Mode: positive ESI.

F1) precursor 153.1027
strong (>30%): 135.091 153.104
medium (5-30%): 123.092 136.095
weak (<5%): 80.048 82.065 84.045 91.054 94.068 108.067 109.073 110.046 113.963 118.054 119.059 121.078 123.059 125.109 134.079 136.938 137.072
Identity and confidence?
Peaks explained: 137.072 C7H9N2O+, 135.091 C8H11N2+, 123.092 C7H11N2+, 84.045 C4H6NO+. Tentative composition C8H13N2O+. RT 108 s.

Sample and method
Organism or sample type: Escherichia coli
Mass spectrometer: maXis 4G
Study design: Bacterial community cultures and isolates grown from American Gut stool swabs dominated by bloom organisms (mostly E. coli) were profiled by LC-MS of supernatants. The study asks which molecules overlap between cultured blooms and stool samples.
Material: culture supernatant
Extract: solid-phase extraction, methanol eluate
Medium: tryptic soy broth
Project: AMG Bloom Attack
